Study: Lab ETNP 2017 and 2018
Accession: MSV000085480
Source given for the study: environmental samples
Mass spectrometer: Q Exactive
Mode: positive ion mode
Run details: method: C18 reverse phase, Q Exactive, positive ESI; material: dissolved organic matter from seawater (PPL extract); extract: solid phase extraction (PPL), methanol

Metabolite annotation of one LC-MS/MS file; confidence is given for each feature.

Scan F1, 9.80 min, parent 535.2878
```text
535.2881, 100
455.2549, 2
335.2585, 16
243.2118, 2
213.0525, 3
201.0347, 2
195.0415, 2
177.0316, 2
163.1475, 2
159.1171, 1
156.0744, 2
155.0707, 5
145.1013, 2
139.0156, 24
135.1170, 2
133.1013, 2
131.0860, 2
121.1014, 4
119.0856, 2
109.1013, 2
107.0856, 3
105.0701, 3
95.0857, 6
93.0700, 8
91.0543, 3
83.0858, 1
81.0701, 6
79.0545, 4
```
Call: Ion C27H44NaO9+, likely [M+Na]+ of C27H44O9; structure open. This ion alone may not settle the call.
Peak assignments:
- 79.0545: C6H7+
- 81.0701: C6H9+
- 83.0858: C6H11+
- 91.0543: C7H7+
- 93.0700: C7H9+
- 95.0857: C7H11+
- 105.0701: C8H9+
- 107.0856: C8H11+
- 109.1013: C8H13+
- 119.0856: C9H11+
- 121.1014: C9H13+
- 131.0860: C10H11+
- 133.1013: C10H13+
- 135.1170: C10H15+
- 145.1013: C11H13+
- 155.0707: C8H11O3+
- 159.1171: C12H15+
- 163.1475: C12H19+
- 213.0525: C11H10NaO3+
- 243.2118: C18H27+
- 335.2585: C21H35O3+
- 535.2881: C27H44NaO9+ precursor

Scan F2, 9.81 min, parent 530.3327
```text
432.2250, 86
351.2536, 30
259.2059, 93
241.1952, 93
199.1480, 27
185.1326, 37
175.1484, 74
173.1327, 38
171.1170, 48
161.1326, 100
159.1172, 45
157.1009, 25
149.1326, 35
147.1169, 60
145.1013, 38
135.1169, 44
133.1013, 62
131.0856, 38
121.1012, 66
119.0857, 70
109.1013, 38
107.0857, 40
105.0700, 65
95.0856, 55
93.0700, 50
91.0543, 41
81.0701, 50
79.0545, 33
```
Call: Ion C27H48NO9+, likely [M+NH4]+ of C27H44O9; structure open.
Peak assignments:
- 79.0545: C6H7+
- 81.0701: C6H9+
- 91.0543: C7H7+
- 93.0700: C7H9+
- 95.0856: C7H11+
- 105.0700: C8H9+
- 107.0857: C8H11+
- 109.1013: C8H13+
- 119.0857: C9H11+
- 121.1012: C9H13+
- 131.0856: C10H11+
- 133.1013: C10H13+
- 135.1169: C10H15+
- 145.1013: C11H13+
- 147.1169: C11H15+
- 149.1326: C11H17+
- 157.1009: C12H13+
- 159.1172: C12H15+
- 161.1326: C12H17+
- 171.1170: C13H15+
- 173.1327: C13H17+
- 175.1484: C13H19+
- 185.1326: C14H17+
- 199.1480: C15H19+
- 241.1952: C18H25+
- 259.2059: C18H27O+
- 351.2536: C21H35O4+

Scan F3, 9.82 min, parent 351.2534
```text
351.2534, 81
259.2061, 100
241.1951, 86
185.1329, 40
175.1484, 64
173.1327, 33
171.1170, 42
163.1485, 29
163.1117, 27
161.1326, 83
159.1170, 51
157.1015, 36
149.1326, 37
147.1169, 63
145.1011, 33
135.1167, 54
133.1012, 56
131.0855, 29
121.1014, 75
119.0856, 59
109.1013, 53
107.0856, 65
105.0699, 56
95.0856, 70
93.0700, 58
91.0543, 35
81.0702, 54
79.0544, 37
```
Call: The ion is C21H35O4+.
Peak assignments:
- 79.0544: C6H7+
- 81.0702: C6H9+
- 91.0543: C7H7+
- 93.0700: C7H9+
- 95.0856: C7H11+
- 105.0699: C8H9+
- 107.0856: C8H11+
- 109.1013: C8H13+
- 119.0856: C9H11+
- 121.1014: C9H13+
- 131.0855: C10H11+
- 133.1012: C10H13+
- 135.1167: C10H15+
- 145.1011: C11H13+
- 147.1169: C11H15+
- 149.1326: C11H17+
- 157.1015: C12H13+
- 159.1170: C12H15+
- 161.1326: C12H17+
- 163.1117: C11H15O+
- 163.1485: C12H19+
- 171.1170: C13H15+
- 173.1327: C13H17+
- 175.1484: C13H19+
- 185.1329: C14H17+
- 241.1951: C18H25+
- 259.2061: C18H27O+ loss of C3H8O3
- 351.2534: C21H35O4+ precursor
